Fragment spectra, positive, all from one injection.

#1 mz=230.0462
94.0265 ... 1000 = C3H5NNaO+, 99.0444 ... 151 = C5H7O2+, 125.0598 ... 166 = C7H9O2+, 126.0552 ... 125 = C6H8NO2+, 153.0547 ... 288, 159.0088 ... 274 = C4H8NaO3S+ (loss of C3H5NO), 167.0703 ... 120, 168.0108 ... 237, 173.0126 ... 149, 181.0478 ... 131 = C7H10NaO4+ (loss of H3NS), 189.0069 ... 250, 189.0432 ... 171, 197.0449 ... 196, 230.0465 ... 256 = C7H13NNaO4S+ (precursor)
Assignment: Best structure, with high confidence: 2-Acrylamido-2-methyl-1-propanesulfonic acid, C=CC(=O)NC(C)(C)CS(=O)(=O)O (C7H13NO4S, [M+Na]+). Another ion of the same compound would help confirm this. (p = 0.93). It comes off at 0.5 min.

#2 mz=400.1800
71.0858 ... 81 = C5H11+, 85.0286 ... 591 = C4H5O2+, 97.0284 ... 80 = C5H5O2+, 99.0442 ... 75 = C5H7O2+, 101.0600 ... 73 = C5H9O2+, 103.0389 ... 754 = C4H7O3+, 127.0389 ... 1000 = C6H7O3+, 140.0683 ... 389, 145.0496 ... 673 = C6H9O4+, 163.0604 ... 535 = C6H11O5+, 183.0991 ... 84, 213.1101 ... 71, 271.0836 ... 81, 289.0937 ... 66 = C12H17O8+
Assignment: Likely formula C15H26O11 ([M+NH4]+, ion C15H30NO11+). (p = 0.96). It comes off at 1.0 min.
Structure candidates for C15H26O11 [M+NH4]+, most likely first: C=CCOC1OC(CO)C(OC2OC(CO)C(O)C(O)C2O)C(O)C1O, p=6%; CC(CO)OC1OC(COC(=O)CC(C)(O)CC(=O)O)C(O)C(O)C1O (in silico), p=5%; C=CCOC1OC(COC2OC(CO)C(O)C(O)C2O)C(O)C(O)C1O, p=5%; other, p=84%

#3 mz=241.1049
71.0495 ... 103 = C4H7O+, 95.0493 ... 194 = C6H7O+, 97.0284 ... 130 = C5H5O2+, 99.0442 ... 223 = C5H7O2+, 109.0651 ... 98 = C7H9O+, 123.0807 ... 120 = C8H11O+, 135.0806 ... 105 = C9H11O+, 139.0390 ... 170 = C7H7O3+, 165.0906 ... 152 = C10H13O2+ (loss of H5NaO3), 167.0700 ... 145 = C9H11O3+ (loss of CH7NaO2), 181.0502 ... 163, 181.0856 ... 222 = C10H13O3+ (loss of H5NaO2), 223.0961 ... 159, 241.1051 ... 1000 = C10H18NaO5+ (precursor)
Assignment: The ion is C10H18NaO5+. Another ion of the same compound would help confirm this. (p = 0.96). It comes off at 1.3 min.

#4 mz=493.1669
123.0441 ... 59 = C7H7O2+, 137.0594 ... 28, 205.0473 ... 1000 = C9H10NaO4+, 206.0505 ... 98, 208.0964 ... 53, 209.0449 ... 36, 266.0762 ... 182 = C11H15NaO6+•, 267.0815 ... 36, 493.1682 ... 710 = C22H30NaO11+ (precursor)
Assignment: Likely formula C22H30O11 ([M+Na]+, ion C22H30NaO11+). (p = 0.95). It comes off at 1.6 min.
Structure candidates for C22H30O11 [M+Na]+, most likely first: COc1cc(C(O)C(CO)Oc2c(OC)cc(C(O)C(O)CO)cc2OC)cc(OC)c1O (in silico), p=18%; other, p=82%

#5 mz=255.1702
70.0654 ... 35 = C4H8N+, 99.0441 ... 29 = C5H7O2+, 109.0646 ... 23 = C7H9O+, 135.0802 ... 21 = C9H11O+, 149.0966 ... 21 = C10H13O+, 167.0702 ... 60 = C9H11O3+ (loss of C4H12N2), 187.0054 ... 24, 191.1565 ... 23, 219.1500 ... 156 = C13H19N2O+ (loss of 2 H2O), 220.1527 ... 24, 237.1105 ... 29, 237.1601 ... 206 = C13H21N2O2+ (loss of H2O), 238.1631 ... 36, 255.1701 ... 1000 = C13H23N2O3+ (precursor)
Assignment: The ion is C13H23N2O3+. (p = 0.96). It comes off at 1.7 min.

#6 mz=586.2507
159.0809 ... 24 = C11H11O+, 181.0497 ... 36, 187.0753 ... 36 = C12H11O2+, 189.0907 ... 21 = C12H13O2+, 235.0965 ... 158 = C13H15O4+, 249.1121 ... 1000 = C14H17O4+, 250.1154 ... 141, 267.1212 ... 23, 283.1509 ... 29
Assignment: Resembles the [M+NH4]+ spectrum of Lyoniside (COc1cc(C2c3c(cc(OC)c(O)c3OC)CC(CO)C2COC2OCC(O)C(O)C2O)cc(OC)c1O, m/z 570.2545); the precursor differs by +O. (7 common, 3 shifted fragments) So [M+NH4]+ of C27H36O13. Treat the relationship as a lead only. It comes off at 1.8 min.

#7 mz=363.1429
123.0441 ... 108 = C7H7O2+, 125.0597 ... 85 = C7H9O2+, 131.0493 ... 298 = C9H7O+, 137.0597 ... 257 = C8H9O2+, 147.0441 ... 144 = C9H7O2+, 149.0596 ... 89 = C9H9O2+, 161.0598 ... 102 = C10H9O2+, 162.0676 ... 1000 = C10H10O2+•, 163.0754 ... 326 = C10H11O2+, 165.0547 ... 369 = C9H9O3+, 167.0703 ... 113 = C9H11O3+, 313.1065 ... 341 = C18H17O5+ (loss of CH6O2), 314.1099 ... 88, 363.1437 ... 130 = C19H23O7+ (precursor)
Assignment: The ion is C19H23O7+. (p = 1.00). It comes off at 1.9 min.

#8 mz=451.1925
121.0648 ... 180 = C8H9O+, 123.0441 ... 169 = C7H7O2+, 137.0598 ... 194 = C8H9O2+, 147.0442 ... 332 = C9H7O2+, 155.0705 ... 435 = C8H11O3+, 167.0704 ... 975 = C9H11O3+, 175.0754 ... 1000 = C11H11O2+, 181.0499 ... 281 = C9H9O4+, 181.0859 ... 724 = C10H13O3+, 193.0861 ... 238 = C11H13O3+, 301.1065 ... 230 = C17H17O5+, 329.1380 ... 257 = C19H21O5+, 347.1491 ... 849 = C19H23O6+, 348.1520 ... 182
Assignment: Likely formula C23H30O9 ([M+H]+, ion C23H31O9+). (p = 0.92). It comes off at 2.1 min.

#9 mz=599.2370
81.0336 ... 70 = C5H5O+, 145.0647 ... 69 = C10H9O+, 167.0703 ... 260 = C9H11O3+, 173.0597 ... 369 = C11H9O2+, 181.0495 ... 1000 = C9H9O4+, 182.0529 ... 89, 190.0623 ... 107 = C11H10O3+•, 199.0598 ... 60 = C9H11O5+, 205.0860 ... 763 = C12H13O3+, 206.0894 ... 131, 217.0860 ... 244 = C13H13O3+, 235.0964 ... 146 = C13H15O4+, 265.1068 ... 157 = C14H17O5+, 401.1593 ... 63 = C22H25O7+
Assignment: Likely formula C28H38O14 ([M+H]+, ion C28H39O14+). Class: Lignan glycosides. (p = 0.98). It comes off at 2.2 min.

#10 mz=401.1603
73.0287 ... 197 = C3H5O2+, 80.0546 ... 159, 87.0442 ... 110 = C4H7O2+, 89.0598 ... 1000 = C4H9O2+, 102.0676 ... 136, 124.0807 ... 63, 133.0859 ... 494 = C6H13O3+, 167.0703 ... 182 = C9H11O3+, 177.1122 ... 153 = C8H17O4+, 217.0858 ... 81 = C13H13O3+, 315.0855 ... 117 = C17H15O6+ (loss of C5H10O), 330.1095 ... 204 = C18H18O6+•, 331.1144 ... 63, 383.1489 ... 89 = C22H23O6+ (loss of H2O)
Assignment: Likely formula C22H24O7 ([M+H]+, ion C22H25O7+). (p = 0.74). It comes off at 2.2 min.

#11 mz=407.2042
59.0497 ... 27 = C3H7O+, 95.0855 ... 28 = C7H11+, 99.0441 ... 37 = C5H7O2+, 107.0855 ... 30 = C8H11+, 109.0649 ... 35 = C7H9O+, 123.0804 ... 47 = C8H11O+, 125.0961 ... 57 = C8H13O+, 137.0597 ... 34 = C8H9O2+, 141.0910 ... 32 = C8H13O2+, 167.0704 ... 39 = C9H11O3+, 217.1433 ... 35 = C11H21O4+, 251.1251 ... 102 = C12H20NaO4+, 389.1938 ... 60 = C20H30NaO6+ (loss of H2O), 407.2040 ... 1000 = C20H32NaO7+ (precursor)
Assignment: Likely formula C20H32O7 ([M+Na]+, ion C20H32NaO7+). (p = 0.91). It comes off at 2.4 min.

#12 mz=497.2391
85.0285 ... 138 = C4H5O2+, 103.0390 ... 193 = C4H7O3+, 107.0491 ... 93 = C7H7O+, 107.0855 ... 197 = C8H11+, 123.0442 ... 130 = C7H7O2+, 127.0389 ... 213 = C6H7O3+, 133.1012 ... 467 = C10H13+, 137.0961 ... 247 = C9H13O+, 145.0495 ... 115 = C6H9O4+, 151.0390 ... 602 = C8H7O3+, 169.0494 ... 85 = C8H9O4+, 181.0496 ... 450 = C9H9O4+, 191.1430 ... 1000 = C13H19O+, 192.1467 ... 127
Assignment: The ion is C25H37O10+. Class: Fatty Acyls. (p = 1.00). It comes off at 2.5 min.

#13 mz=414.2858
93.0700 ... 321 = C7H9+, 95.0493 ... 336 = C6H7O+, 95.0856 ... 336 = C7H11+, 99.0441 ... 753 = C5H7O2+, 107.0856 ... 454 = C8H11+, 109.0649 ... 360 = C7H9O+, 123.0805 ... 351 = C8H11O+, 125.0962 ... 511 = C8H13O+, 127.0753 ... 336 = C7H11O2+, 127.1119 ... 342 = C8H15O+, 149.0962 ... 328 = C10H13O+, 153.0911 ... 618 = C9H13O2+, 209.1173 ... 785 = C12H17O3+, 211.1325 ... 1000 = C12H19O3+
Assignment: Likely formula C22H36O6 ([M+NH4]+, ion C22H40NO6+). (p = 0.91). It comes off at 2.8 min.

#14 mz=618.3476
81.0701 ... 147 = C6H9+, 95.0856 ... 152 = C7H11+, 97.1013 ... 280 = C7H13+, 123.0805 ... 477 = C8H11O+, 125.0962 ... 453 = C8H13O+, 141.0910 ... 123 = C8H13O2+, 153.0911 ... 201 = C9H13O2+, 171.1017 ... 136 = C9H15O3+, 187.0966 ... 118 = C9H15O4+, 189.1122 ... 385 = C9H17O4+, 227.1281 ... 1000 = C12H19O4+, 397.2224 ... 209 = C21H33O7+, 413.2173 ... 408 = C21H33O8+, 583.3121 ... 166 = C30H47O11+ (loss of H2O + NH3)
Assignment: The ion is C30H52NO12+. Another ion of the same compound would help confirm this. (p = 0.92). It comes off at 3.6 min.

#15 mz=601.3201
81.0701 ... 246 = C6H9+, 83.0857 ... 200 = C6H11+, 95.0856 ... 273 = C7H11+, 97.1013 ... 357 = C7H13+, 107.0856 ... 168 = C8H11+, 123.0805 ... 591 = C8H11O+, 125.0962 ... 659 = C8H13O+, 141.0910 ... 149 = C8H13O2+, 153.0912 ... 268 = C9H13O2+, 171.1018 ... 145 = C9H15O3+, 189.1123 ... 429 = C9H17O4+, 227.1280 ... 1000 = C12H19O4+, 397.2227 ... 188 = C21H33O7+, 413.2177 ... 261 = C21H33O8+
Assignment: Likely formula C30H48O12 ([M+H]+, ion C30H49O12+). (p = 0.92). It comes off at 3.6 min.

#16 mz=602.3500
81.0701 ... 386 = C6H9+, 83.0858 ... 317 = C6H11+, 89.0599 ... 268 = C4H9O2+, 93.0700 ... 272 = C7H9+, 95.0856 ... 391 = C7H11+, 97.1012 ... 339 = C7H13+, 107.0858 ... 397 = C8H11+, 109.1013 ... 390 = C8H13+, 123.0806 ... 487 = C8H11O+, 125.0962 ... 608 = C8H13O+, 189.1124 ... 378 = C9H17O4+, 213.1124 ... 350 = C11H17O4+, 227.1280 ... 1000 = C12H19O4+, 397.2220 ... 267 = C21H33O7+
Assignment: Likely formula C30H48O11 ([M+NH4]+, ion C30H52NO11+). (p = 0.93). It comes off at 3.7 min.

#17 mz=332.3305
57.0704 ... 16, 58.0656 ... 204 = C3H8N+, 69.0702 ... 16, 71.0858 ... 16, 89.0598 ... 21, 91.0543 ... 524 = C7H7+, 92.0575 ... 34, 97.1013 ... 14, 105.0335 ... 21, 149.0598 ... 273, 150.0631 ... 28, 240.2685 ... 264 = C16H34N+ (loss of C7H8), 241.2719 ... 51, 332.3309 ... 1000 = C23H42N+ (precursor)
Assignment: The ion is C23H42N+. Class: Benzene and substituted derivatives. (p = 1.00). It comes off at 4.5 min.

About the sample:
Organism or sample type: Homo sapiens
Instrument: Q Exactive
Method: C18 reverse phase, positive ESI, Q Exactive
Extract: ethanol-water (9:1)
Time: day 4
Material: arm skin swab
